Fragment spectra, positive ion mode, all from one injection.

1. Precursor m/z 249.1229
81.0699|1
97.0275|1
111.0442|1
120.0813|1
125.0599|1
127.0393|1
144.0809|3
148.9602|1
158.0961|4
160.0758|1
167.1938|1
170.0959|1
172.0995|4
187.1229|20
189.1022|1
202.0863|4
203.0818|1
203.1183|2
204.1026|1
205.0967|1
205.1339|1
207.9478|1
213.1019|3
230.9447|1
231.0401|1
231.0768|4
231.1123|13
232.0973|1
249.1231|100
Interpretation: Likely formula C13H16N2O3 ([M+H]+, ion C13H17N2O3+). Estimated probability 0.90. Retention time: 1.7 min.
Assigned peaks: 249.1231 C13H17N2O3+ (precursor); 232.0973 C13H14NO3+ loss of NH3; 231.1123 C13H15N2O2+ loss of H2O; 213.1019 C13H13N2O+ loss of 2 H2O; 205.1339 C12H17N2O+ loss of CO2; 205.0967 C11H13N2O2+ loss of C2H4O; 204.1026 C12H14NO2+ loss of CH3NO; 203.1183 C12H15N2O+ loss of CH2O2; 203.0818 C11H11N2O2+ loss of C2H6O; 202.0863 C12H12NO2+ loss of CH5NO; 189.1022 C11H13N2O+ loss of C2H4O2; 187.1229 C12H15N2+ loss of CH2O3; 172.0995 C11H12N2+•; 160.0758 C10H10NO+ loss of C3H7NO2; 158.0961 C11H12N+ loss of C2H5NO3; 144.0809 C10H10N+

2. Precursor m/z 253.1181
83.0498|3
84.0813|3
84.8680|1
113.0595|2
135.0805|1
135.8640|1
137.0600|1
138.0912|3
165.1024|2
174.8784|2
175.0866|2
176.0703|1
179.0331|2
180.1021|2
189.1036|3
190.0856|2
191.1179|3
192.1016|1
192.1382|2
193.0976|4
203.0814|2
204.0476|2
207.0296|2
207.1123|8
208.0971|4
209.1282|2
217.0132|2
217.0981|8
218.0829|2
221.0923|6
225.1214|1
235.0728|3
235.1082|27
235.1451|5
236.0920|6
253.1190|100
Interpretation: Likely formula C12H16N2O4 ([M+H]+, ion C12H17N2O4+). Estimated probability 0.81. Retention time: 1.9 min.
Assigned peaks: 253.1190 C12H17N2O4+ (precursor); 236.0920 C12H14NO4+ loss of NH3; 235.1082 C12H15N2O3+ loss of H2O; 221.0923 C11H13N2O3+ loss of CH4O; 217.0981 C12H13N2O2+ loss of 2 H2O; 209.1282 C11H17N2O2+ loss of CO2; 208.0971 C11H14NO3+ loss of CH3NO; 207.1123 C11H15N2O2+ loss of CH2O2; 203.0814 C11H11N2O2+ loss of CH6O2; 193.0976 C10H13N2O2+ loss of C2H4O2; 192.1016 C11H14NO2+ loss of CH3NO2; 191.1179 C11H15N2O+ loss of CH2O3; 190.0856 C11H12NO2+ loss of CH5NO2; 180.1021 C10H14NO2+ loss of C2H3NO2; 179.0331 C9H7O4+ loss of C3H10N2; 176.0703 C10H10NO2+ loss of C2H7NO2; 175.0866 C10H11N2O+ loss of C2H6O3; 165.1024 C9H13N2O+ loss of C3H4O3; 138.0912 C8H12NO+; 137.0600 C8H9O2+; 135.0805 C9H11O+; 113.0595 C6H9O2+; 84.0813 C5H10N+; 83.0498 C5H7O+

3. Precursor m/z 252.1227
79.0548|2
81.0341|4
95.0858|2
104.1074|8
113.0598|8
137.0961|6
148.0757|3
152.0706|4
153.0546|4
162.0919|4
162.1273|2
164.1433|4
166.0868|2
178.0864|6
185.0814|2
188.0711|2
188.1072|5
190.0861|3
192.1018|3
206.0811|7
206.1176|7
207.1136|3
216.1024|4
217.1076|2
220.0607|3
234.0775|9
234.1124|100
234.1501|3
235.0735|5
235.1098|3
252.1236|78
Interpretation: Likely formula C13H17NO4 ([M+H]+, ion C13H18NO4+). Estimated probability 0.89. Retention time: 1.9 min.
Assigned peaks: 252.1236 C13H18NO4+ (precursor); 234.1124 C13H16NO3+ loss of H2O; 206.1176 C12H16NO2+ loss of CH2O2; 206.0811 C11H12NO3+ loss of C2H6O; 188.1072 C12H14NO+ loss of CH2O2 + H2O; 178.0864 C10H12NO2+ loss of C3H6O2; 152.0706 C8H10NO2+; 137.0961 C9H13O+; 113.0598 C6H9O2+; 104.1074 C5H14NO+

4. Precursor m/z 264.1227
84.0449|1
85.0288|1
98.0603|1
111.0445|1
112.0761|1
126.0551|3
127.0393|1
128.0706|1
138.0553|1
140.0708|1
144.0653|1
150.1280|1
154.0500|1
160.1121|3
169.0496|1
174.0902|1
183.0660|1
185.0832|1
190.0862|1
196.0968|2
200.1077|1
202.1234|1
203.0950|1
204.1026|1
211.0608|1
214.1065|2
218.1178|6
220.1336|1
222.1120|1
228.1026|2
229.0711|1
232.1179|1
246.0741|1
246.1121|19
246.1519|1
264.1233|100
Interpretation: The ion is C14H18NO4+. Estimated probability 1.00. Retention time: 2.0 min.
Assigned peaks: 264.1233 C14H18NO4+ (precursor); 246.1121 C14H16NO3+ loss of H2O; 228.1026 C14H14NO2+ loss of 2 H2O; 220.1336 C13H18NO2+ loss of CO2; 218.1178 C13H16NO2+ loss of CH2O2; 204.1026 C12H14NO2+ loss of C2H4O2; 200.1077 C13H14NO+ loss of CH2O2 + H2O; 196.0968 C10H14NO3+ loss of C4H4O; 183.0660 C9H11O4+ loss of C5H7N; 169.0496 C8H9O4+ loss of C6H9N; 160.1121 C11H14N+; 140.0708 C7H10NO2+; 138.0553 C7H8NO2+; 128.0706 C6H10NO2+; 126.0551 C6H8NO2+; 112.0761 C6H10NO+; 98.0603 C5H8NO+; 85.0288 C4H5O2+; 84.0449 C4H6NO+

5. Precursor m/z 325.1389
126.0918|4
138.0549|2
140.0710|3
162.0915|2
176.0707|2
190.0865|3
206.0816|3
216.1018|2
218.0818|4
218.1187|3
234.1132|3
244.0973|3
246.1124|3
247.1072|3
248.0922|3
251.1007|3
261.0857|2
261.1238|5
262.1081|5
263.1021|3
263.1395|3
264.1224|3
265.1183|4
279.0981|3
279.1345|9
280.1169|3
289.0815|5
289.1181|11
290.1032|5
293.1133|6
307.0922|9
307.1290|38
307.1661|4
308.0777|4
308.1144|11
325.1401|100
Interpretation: The ion is C15H21N2O6+. Estimated probability 0.99. Retention time: 2.0 min.
Assigned peaks: 325.1401 C15H21N2O6+ (precursor); 308.1144 C15H18NO6+ loss of NH3; 307.1290 C15H19N2O5+ loss of H2O; 293.1133 C14H17N2O5+ loss of CH4O; 290.1032 C15H16NO5+ loss of H2O + NH3; 289.1181 C15H17N2O4+ loss of 2 H2O; 279.1345 C14H19N2O4+ loss of CH2O2; 279.0981 C13H15N2O5+ loss of C2H6O; 265.1183 C13H17N2O4+ loss of C2H4O2; 264.1224 C14H18NO4+ loss of CH3NO2; 263.1395 C14H19N2O3+ loss of CH2O3; 263.1021 C13H15N2O4+ loss of C2H6O2; 262.1081 C14H16NO4+ loss of CH5NO2; 261.1238 C14H17N2O3+ loss of CH2O2 + H2O; 248.0922 C13H14NO4+ loss of C2H7NO2; 247.1072 C13H15N2O3+ loss of C2H6O3; 246.1124 C14H16NO3+ loss of CH5NO3; 244.0973 C14H14NO3+ loss of CH7NO3; 234.1132 C13H16NO3+ loss of C2H5NO3; 218.1187 C13H16NO2+; 218.0818 C12H12NO3+; 216.1018 C13H14NO2+; 206.0816 C11H12NO3+; 190.0865 C11H12NO2+; 176.0707 C10H10NO2+; 162.0915 C10H12NO+; 140.0710 C7H10NO2+; 138.0549 C7H8NO2+; 126.0918 C7H12NO+

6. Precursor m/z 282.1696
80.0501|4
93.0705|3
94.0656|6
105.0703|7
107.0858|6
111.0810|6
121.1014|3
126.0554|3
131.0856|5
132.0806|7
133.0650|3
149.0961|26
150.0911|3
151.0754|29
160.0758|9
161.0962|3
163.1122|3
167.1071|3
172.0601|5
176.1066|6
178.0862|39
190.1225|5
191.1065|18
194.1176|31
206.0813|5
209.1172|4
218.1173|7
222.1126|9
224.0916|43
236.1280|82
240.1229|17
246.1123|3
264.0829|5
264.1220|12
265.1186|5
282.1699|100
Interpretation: The ion is C15H24NO4+. Estimated probability 1.00. Retention time: 2.0 min.
Assigned peaks: 282.1699 C15H24NO4+ (precursor); 240.1229 C12H18NO4+ loss of C3H6; 236.1280 C13H18NO3+ loss of C2H6O; 224.0916 C11H14NO4+ loss of C4H10; 222.1126 C12H16NO3+ loss of C3H8O; 218.1173 C13H16NO2+ loss of C2H8O2; 209.1172 C12H17O3+ loss of C3H7NO; 194.1176 C11H16NO2+ loss of C4H8O2; 191.1065 C12H15O2+ loss of C3H9NO2; 190.1225 C12H16NO+ loss of C3H8O3; 178.0862 C10H12NO2+; 176.1066 C11H14NO+; 172.0601 C7H10NO4+; 151.0754 C9H11O2+; 150.0911 C9H12NO+; 149.0961 C10H13O+; 132.0806 C9H10N+; 131.0856 C10H11+; 111.0810 C7H11O+; 107.0858 C8H11+; 105.0703 C8H9+; 94.0656 C6H8N+; 80.0501 C5H6N+

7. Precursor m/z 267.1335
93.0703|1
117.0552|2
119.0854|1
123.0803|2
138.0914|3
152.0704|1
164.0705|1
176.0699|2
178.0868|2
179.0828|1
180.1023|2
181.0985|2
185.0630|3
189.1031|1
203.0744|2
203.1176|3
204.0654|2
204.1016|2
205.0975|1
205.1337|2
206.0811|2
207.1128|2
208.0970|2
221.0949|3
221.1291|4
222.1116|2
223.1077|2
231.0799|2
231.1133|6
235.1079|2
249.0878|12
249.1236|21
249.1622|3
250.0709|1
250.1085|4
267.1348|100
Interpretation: The ion is C13H19N2O4+. Estimated probability 0.95. Retention time: 2.0 min.
Assigned peaks: 267.1348 C13H19N2O4+ (precursor); 250.1085 C13H16NO4+ loss of NH3; 249.1236 C13H17N2O3+ loss of H2O; 235.1079 C12H15N2O3+ loss of CH4O; 231.1133 C13H15N2O2+ loss of 2 H2O; 223.1077 C11H15N2O3+ loss of C2H4O; 221.1291 C12H17N2O2+ loss of CH2O2; 208.0970 C11H14NO3+ loss of C2H5NO; 207.1128 C11H15N2O2+ loss of C2H4O2; 206.0811 C11H12NO3+ loss of C2H7NO; 205.1337 C12H17N2O+ loss of CH2O3; 205.0975 C11H13N2O2+ loss of C2H6O2; 204.1016 C12H14NO2+ loss of CH5NO2; 204.0654 C11H10NO3+ loss of C2H9NO; 203.1176 C12H15N2O+ loss of CH2O2 + H2O; 189.1031 C11H13N2O+ loss of C2H6O3; 180.1023 C10H14NO2+ loss of C3H5NO2; 178.0868 C10H12NO2+ loss of C3H7NO2; 176.0699 C10H10NO2+ loss of C3H9NO2; 164.0705 C9H10NO2+; 152.0704 C8H10NO2+; 138.0914 C8H12NO+; 123.0803 C8H11O+; 119.0854 C9H11+; 117.0552 C5H9O3+; 93.0703 C7H9+

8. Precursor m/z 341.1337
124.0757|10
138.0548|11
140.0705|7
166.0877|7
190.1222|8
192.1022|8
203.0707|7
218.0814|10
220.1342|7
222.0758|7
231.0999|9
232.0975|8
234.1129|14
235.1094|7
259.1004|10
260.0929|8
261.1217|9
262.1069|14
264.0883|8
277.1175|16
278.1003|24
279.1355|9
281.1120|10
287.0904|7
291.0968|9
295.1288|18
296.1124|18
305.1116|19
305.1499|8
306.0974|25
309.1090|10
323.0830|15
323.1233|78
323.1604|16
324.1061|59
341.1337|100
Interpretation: The ion is C15H21N2O7+. Estimated probability 0.99. Retention time: 2.1 min.
Assigned peaks: 341.1337 C15H21N2O7+ (precursor); 323.1233 C15H19N2O6+ loss of H2O; 309.1090 C14H17N2O6+ loss of CH4O; 306.0974 C15H16NO6+ loss of H2O + NH3; 296.1124 C14H18NO6+ loss of CH3NO; 295.1288 C14H19N2O5+ loss of CH2O2; 291.0968 C14H15N2O5+ loss of CH6O2; 279.1355 C14H19N2O4+ loss of CH2O3; 277.1175 C14H17N2O4+ loss of CH2O2 + H2O; 262.1069 C14H16NO4+ loss of CH5NO3; 260.0929 C14H14NO4+ loss of CH7NO3; 234.1129 C13H16NO3+; 232.0975 C13H14NO3+; 222.0758 C11H12NO4+; 220.1342 C13H18NO2+; 218.0814 C12H12NO3+; 203.0707 C12H11O3+; 192.1022 C11H14NO2+; 190.1222 C12H16NO+; 140.0705 C7H10NO2+; 138.0548 C7H8NO2+; 124.0757 C7H10NO+

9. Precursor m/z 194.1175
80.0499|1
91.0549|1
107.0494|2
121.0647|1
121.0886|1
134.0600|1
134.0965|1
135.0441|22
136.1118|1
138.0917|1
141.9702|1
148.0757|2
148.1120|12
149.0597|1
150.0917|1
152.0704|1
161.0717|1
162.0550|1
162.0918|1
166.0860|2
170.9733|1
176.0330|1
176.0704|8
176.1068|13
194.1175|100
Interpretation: The ion is C11H16NO2+. Estimated probability 1.00. Retention time: 2.1 min.
Assigned peaks: 194.1175 C11H16NO2+ (precursor); 176.1068 C11H14NO+ loss of H2O; 166.0860 C9H12NO2+ loss of C2H4; 152.0704 C8H10NO2+ loss of C3H6; 150.0917 C9H12NO+ loss of C2H4O; 149.0597 C9H9O2+ loss of C2H7N; 148.1120 C10H14N+ loss of CH2O2; 148.0757 C9H10NO+ loss of C2H6O; 135.0441 C8H7O2+ loss of C3H9N; 107.0494 C7H7O+ loss of C4H9NO

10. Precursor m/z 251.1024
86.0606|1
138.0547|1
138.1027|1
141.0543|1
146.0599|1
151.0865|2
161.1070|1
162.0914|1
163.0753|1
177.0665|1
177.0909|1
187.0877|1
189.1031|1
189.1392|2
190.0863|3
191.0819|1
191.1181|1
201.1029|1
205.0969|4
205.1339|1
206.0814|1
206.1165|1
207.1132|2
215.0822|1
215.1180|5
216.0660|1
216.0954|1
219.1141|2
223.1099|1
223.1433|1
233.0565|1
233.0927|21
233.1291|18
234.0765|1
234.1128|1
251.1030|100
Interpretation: The ion is C12H15N2O4+. Estimated probability 0.97. Retention time: 2.2 min.
Assigned peaks: 251.1030 C12H15N2O4+ (precursor); 234.0765 C12H12NO4+ loss of NH3; 233.0927 C12H13N2O3+ loss of H2O; 216.0660 C12H10NO3+ loss of H2O + NH3; 215.0822 C12H11N2O2+ loss of 2 H2O; 207.1132 C11H15N2O2+ loss of CO2; 206.0814 C11H12NO3+ loss of CH3NO; 205.0969 C11H13N2O2+ loss of CH2O2; 191.0819 C10H11N2O2+ loss of C2H4O2; 190.0863 C11H12NO2+ loss of CH3NO2; 189.1031 C11H13N2O+ loss of CH2O3; 187.0877 C11H11N2O+ loss of CH2O2 + H2O; 177.0909 C11H13O2+ loss of CH2N2O2; 177.0665 C9H9N2O2+ loss of C3H6O2; 162.0914 C10H12NO+ loss of C2H3NO3; 161.1070 C10H13N2+ loss of C2H2O4; 151.0865 C8H11N2O+; 146.0599 C9H8NO+; 138.0547 C7H8NO2+

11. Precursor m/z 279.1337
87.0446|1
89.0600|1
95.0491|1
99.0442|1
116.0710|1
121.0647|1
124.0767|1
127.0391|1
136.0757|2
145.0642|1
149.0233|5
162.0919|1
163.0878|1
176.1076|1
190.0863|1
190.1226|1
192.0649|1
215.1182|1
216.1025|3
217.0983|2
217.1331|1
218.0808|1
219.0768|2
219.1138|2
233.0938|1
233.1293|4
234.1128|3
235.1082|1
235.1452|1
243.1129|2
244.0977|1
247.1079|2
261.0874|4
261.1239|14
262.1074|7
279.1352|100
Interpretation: The ion is C14H19N2O4+. Estimated probability 0.95. Retention time: 2.2 min.
Assigned peaks: 279.1352 C14H19N2O4+ (precursor); 262.1074 C14H16NO4+ loss of NH3; 261.1239 C14H17N2O3+ loss of H2O; 247.1079 C13H15N2O3+ loss of CH4O; 244.0977 C14H14NO3+ loss of H2O + NH3; 243.1129 C14H15N2O2+ loss of 2 H2O; 235.1452 C13H19N2O2+ loss of CO2; 235.1082 C12H15N2O3+ loss of C2H4O; 234.1128 C13H16NO3+ loss of CH3NO; 233.1293 C13H17N2O2+ loss of CH2O2; 219.1138 C12H15N2O2+ loss of C2H4O2; 219.0768 C11H11N2O3+ loss of C3H8O; 218.0808 C12H12NO3+ loss of C2H7NO; 217.1331 C13H17N2O+ loss of CH2O3; 217.0983 C12H13N2O2+ loss of C2H6O2; 216.1025 C13H14NO2+ loss of CH5NO2; 215.1182 C13H15N2O+ loss of CH2O2 + H2O; 192.0649 C10H10NO3+ loss of C4H9NO; 190.1226 C12H16NO+ loss of C2H3NO3; 190.0863 C11H12NO2+ loss of C3H7NO2; 176.1076 C11H14NO+; 163.0878 C9H11N2O+; 162.0919 C10H12NO+; 149.0233 C8H5O3+; 145.0642 C10H9O+; 136.0757 C8H10NO+; 127.0391 C6H7O3+; 124.0767 C7H10NO+; 121.0647 C8H9O+; 116.0710 C5H10NO2+; 99.0442 C5H7O2+; 95.0491 C6H7O+; 87.0446 C4H7O2+

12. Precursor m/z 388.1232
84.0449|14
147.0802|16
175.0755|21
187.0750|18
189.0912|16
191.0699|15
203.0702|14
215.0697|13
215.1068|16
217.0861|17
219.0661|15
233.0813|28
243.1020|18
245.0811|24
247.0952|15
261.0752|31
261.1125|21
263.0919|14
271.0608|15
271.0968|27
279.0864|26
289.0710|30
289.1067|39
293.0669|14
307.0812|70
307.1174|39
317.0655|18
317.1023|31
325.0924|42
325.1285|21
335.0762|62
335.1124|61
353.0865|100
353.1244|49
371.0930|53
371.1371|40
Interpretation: Likely formula C16H18O10 ([M+NH4]+, ion C16H22NO10+). Estimated probability 0.93. Retention time: 2.2 min.
Assigned peaks: 353.0865 C16H17O9+ loss of H2O + NH3; 335.0762 C16H15O8+ loss of 2 H2O + NH3; 325.0924 C15H17O8+ loss of CH5NO2; 317.0655 C16H13O7+ loss of H9NO3; 307.0812 C15H15O7+ loss of CH7NO3; 293.0669 C14H13O7+ loss of C2H9NO3; 289.0710 C15H13O6+ loss of CH9NO4; 279.0864 C14H15O6+; 271.0608 C15H11O5+; 263.0919 C14H15O5+; 261.1125 C15H17O4+; 261.0752 C14H13O5+; 245.0811 C14H13O4+; 243.1020 C15H15O3+; 233.0813 C13H13O4+; 219.0661 C12H11O4+; 217.0861 C13H13O3+; 215.1068 C14H15O2+; 215.0697 C13H11O3+; 203.0702 C12H11O3+; 191.0699 C11H11O3+; 189.0912 C12H13O2+; 187.0750 C12H11O2+; 175.0755 C11H11O2+; 147.0802 C10H11O+

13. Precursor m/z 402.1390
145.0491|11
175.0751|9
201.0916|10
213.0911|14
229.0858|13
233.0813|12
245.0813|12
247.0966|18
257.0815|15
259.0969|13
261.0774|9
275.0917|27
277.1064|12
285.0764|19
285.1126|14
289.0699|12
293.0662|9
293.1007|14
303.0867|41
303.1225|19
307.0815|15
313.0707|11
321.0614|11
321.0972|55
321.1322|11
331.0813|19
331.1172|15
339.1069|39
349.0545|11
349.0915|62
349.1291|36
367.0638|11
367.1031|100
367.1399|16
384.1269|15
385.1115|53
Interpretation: Likely formula C17H20O10 ([M+NH4]+, ion C17H24NO10+). Estimated probability 0.97. Retention time: 2.3 min.
Assigned peaks: 367.1031 C17H19O9+ loss of H2O + NH3; 349.0915 C17H17O8+ loss of 2 H2O + NH3; 339.1069 C16H19O8+ loss of CH5NO2; 331.0813 C17H15O7+ loss of H9NO3; 321.0972 C16H17O7+ loss of CH7NO3; 321.0614 C15H13O8+ loss of C2H11NO2; 313.0707 C17H13O6+ loss of H11NO4; 307.0815 C15H15O7+ loss of C2H9NO3; 303.0867 C16H15O6+ loss of CH9NO4; 293.0662 C14H13O7+; 289.0699 C15H13O6+; 285.0764 C16H13O5+; 277.1064 C15H17O5+; 275.0917 C15H15O5+; 259.0969 C15H15O4+; 257.0815 C15H13O4+; 247.0966 C14H15O4+; 245.0813 C14H13O4+; 233.0813 C13H13O4+; 229.0858 C14H13O3+; 213.0911 C14H13O2+; 201.0916 C13H13O2+; 175.0751 C11H11O2+; 145.0491 C6H9O4+

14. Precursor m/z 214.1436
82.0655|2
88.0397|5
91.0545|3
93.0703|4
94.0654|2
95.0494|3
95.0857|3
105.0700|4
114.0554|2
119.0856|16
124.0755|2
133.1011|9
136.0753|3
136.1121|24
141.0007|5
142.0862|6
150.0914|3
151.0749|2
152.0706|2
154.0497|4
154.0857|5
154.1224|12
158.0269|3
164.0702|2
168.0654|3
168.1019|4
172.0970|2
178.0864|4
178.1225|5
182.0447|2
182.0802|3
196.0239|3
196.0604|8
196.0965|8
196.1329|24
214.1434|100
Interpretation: The ion is C11H20NO3+. Estimated probability 1.00. Retention time: 2.3 min.
Assigned peaks: 214.1434 C11H20NO3+ (precursor); 196.1329 C11H18NO2+ loss of H2O; 178.1225 C11H16NO+ loss of 2 H2O; 172.0970 C8H14NO3+ loss of C3H6; 168.1019 C9H14NO2+ loss of C2H6O; 154.1224 C9H16NO+ loss of C2H4O2; 154.0857 C8H12NO2+ loss of C3H8O; 152.0706 C8H10NO2+ loss of C3H10O; 151.0749 C9H11O2+ loss of C2H9NO; 150.0914 C9H12NO+ loss of C2H8O2; 142.0862 C7H12NO2+ loss of C4H8O; 136.1121 C9H14N+ loss of C2H6O3; 136.0753 C8H10NO+ loss of C3H10O2; 133.1011 C10H13+ loss of CH7NO3; 124.0755 C7H10NO+ loss of C4H10O2; 119.0856 C9H11+ loss of C2H9NO3; 114.0554 C5H8NO2+; 105.0700 C8H9+; 95.0857 C7H11+; 95.0494 C6H7O+; 94.0654 C6H8N+; 93.0703 C7H9+; 91.0545 C7H7+; 88.0397 C3H6NO2+; 82.0655 C5H8N+

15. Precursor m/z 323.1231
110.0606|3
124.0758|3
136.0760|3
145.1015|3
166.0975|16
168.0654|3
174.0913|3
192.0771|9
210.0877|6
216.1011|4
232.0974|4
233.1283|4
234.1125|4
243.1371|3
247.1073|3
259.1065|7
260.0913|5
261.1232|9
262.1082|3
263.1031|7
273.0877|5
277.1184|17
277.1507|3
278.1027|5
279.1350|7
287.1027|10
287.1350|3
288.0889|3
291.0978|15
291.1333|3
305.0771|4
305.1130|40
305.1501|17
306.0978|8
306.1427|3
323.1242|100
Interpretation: The ion is C15H19N2O6+. Estimated probability 0.99. Retention time: 2.3 min.
Assigned peaks: 323.1242 C15H19N2O6+ (precursor); 306.0978 C15H16NO6+ loss of NH3; 305.1130 C15H17N2O5+ loss of H2O; 291.0978 C14H15N2O5+ loss of CH4O; 287.1027 C15H15N2O4+ loss of 2 H2O; 279.1350 C14H19N2O4+ loss of CO2; 278.1027 C14H16NO5+ loss of CH3NO; 277.1184 C14H17N2O4+ loss of CH2O2; 273.0877 C14H13N2O4+ loss of CH6O2; 263.1031 C13H15N2O4+ loss of C2H4O2; 262.1082 C14H16NO4+ loss of CH3NO2; 261.1232 C14H17N2O3+ loss of CH2O3; 260.0913 C14H14NO4+ loss of CH5NO2; 247.1073 C13H15N2O3+ loss of C2H4O3; 234.1125 C13H16NO3+ loss of C2H3NO3; 233.1283 C13H17N2O2+ loss of C2H2O4; 232.0974 C13H14NO3+ loss of C2H5NO3; 174.0913 C11H12NO+; 168.0654 C8H10NO3+; 145.1015 C11H13+; 136.0760 C8H10NO+; 124.0758 C7H10NO+; 110.0606 C6H8NO+

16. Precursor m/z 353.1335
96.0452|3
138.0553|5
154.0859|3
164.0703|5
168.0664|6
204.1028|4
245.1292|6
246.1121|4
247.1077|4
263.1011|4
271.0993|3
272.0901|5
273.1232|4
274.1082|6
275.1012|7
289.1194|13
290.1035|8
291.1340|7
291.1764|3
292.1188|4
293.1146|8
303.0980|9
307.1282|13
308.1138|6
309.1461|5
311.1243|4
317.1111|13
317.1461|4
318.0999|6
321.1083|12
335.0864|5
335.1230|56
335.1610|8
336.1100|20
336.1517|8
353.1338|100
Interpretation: The ion is C16H21N2O7+. Estimated probability 0.99. Retention time: 2.3 min.
Assigned peaks: 353.1338 C16H21N2O7+ (precursor); 335.1230 C16H19N2O6+ loss of H2O; 321.1083 C15H17N2O6+ loss of CH4O; 311.1243 C14H19N2O6+ loss of C2H2O; 309.1461 C15H21N2O5+ loss of CO2; 308.1138 C15H18NO6+ loss of CH3NO; 307.1282 C15H19N2O5+ loss of CH2O2; 303.0980 C15H15N2O5+ loss of CH6O2; 293.1146 C14H17N2O5+ loss of C2H4O2; 292.1188 C15H18NO5+ loss of CH3NO2; 291.1340 C15H19N2O4+ loss of CH2O3; 290.1035 C15H16NO5+ loss of CH5NO2; 289.1194 C15H17N2O4+ loss of CH2O2 + H2O; 275.1012 C11H17NO7+•; 274.1082 C15H16NO4+ loss of CH5NO3; 273.1232 C15H17N2O3+ loss of CH4O4; 247.1077 C13H15N2O3+; 246.1121 C14H16NO3+; 245.1292 C14H17N2O2+; 204.1028 C12H14NO2+; 168.0664 C8H10NO3+; 164.0703 C9H10NO2+; 154.0859 C8H12NO2+; 138.0553 C7H8NO2+; 96.0452 C5H6NO+

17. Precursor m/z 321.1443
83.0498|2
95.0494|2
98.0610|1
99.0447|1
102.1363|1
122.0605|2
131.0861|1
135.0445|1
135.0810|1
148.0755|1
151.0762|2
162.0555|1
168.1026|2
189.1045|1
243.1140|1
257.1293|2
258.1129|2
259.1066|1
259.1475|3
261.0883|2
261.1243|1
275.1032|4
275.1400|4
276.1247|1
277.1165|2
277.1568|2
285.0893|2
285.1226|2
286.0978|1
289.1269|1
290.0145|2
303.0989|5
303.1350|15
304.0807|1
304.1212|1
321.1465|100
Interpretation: The ion is C16H21N2O5+. Estimated probability 0.92. Retention time: 2.3 min.
Assigned peaks: 321.1465 C16H21N2O5+ (precursor); 303.1350 C16H19N2O4+ loss of H2O; 285.1226 C16H17N2O3+ loss of 2 H2O; 275.1400 C15H19N2O3+ loss of CH2O2; 275.1032 C14H15N2O4+ loss of C2H6O; 261.1243 C14H17N2O3+ loss of C2H4O2; 261.0883 C13H13N2O4+ loss of C3H8O; 258.1129 C15H16NO3+ loss of CH5NO2; 257.1293 C15H17N2O2+ loss of CH2O2 + H2O; 243.1140 C14H15N2O2+ loss of C2H6O3; 168.1026 C9H14NO2+; 162.0555 C9H8NO2+; 151.0762 C9H11O2+; 148.0755 C9H10NO+; 135.0810 C9H11O+; 135.0445 C8H7O2+; 131.0861 C10H11+; 122.0605 C7H8NO+; 99.0447 C5H7O2+; 98.0610 C5H8NO+; 95.0494 C6H7O+; 83.0498 C5H7O+

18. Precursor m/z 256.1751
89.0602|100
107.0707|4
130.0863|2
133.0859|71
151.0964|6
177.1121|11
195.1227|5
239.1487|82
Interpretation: Best structure, with high confidence: pentaethylene glycol, OCCOCCOCCOCCOCCO (C10H22O6, [M+NH4]+). Estimated probability 0.91. Retention time: 2.4 min.
Chance of each structure for C10H22O6 [M+NH4]+: 0.91 pentaethylene glycol, OCCOCCOCCOCCOCCO; 0.09 something else
Assigned peaks: 239.1487 C10H23O6+ loss of NH3; 195.1227 C8H19O5+ loss of C2H7NO; 177.1121 C8H17O4+ loss of C2H9NO2; 151.0964 C6H15O4+; 133.0859 C6H13O3+; 89.0602 C4H9O2+

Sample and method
Source given for the study: environmental samples
Mass spectrometer: Q Exactive
Sample: setting: surface seawater, pier; method: acidic mobile phase; material: seawater dissolved organic matter
Project: 2D-DOM I
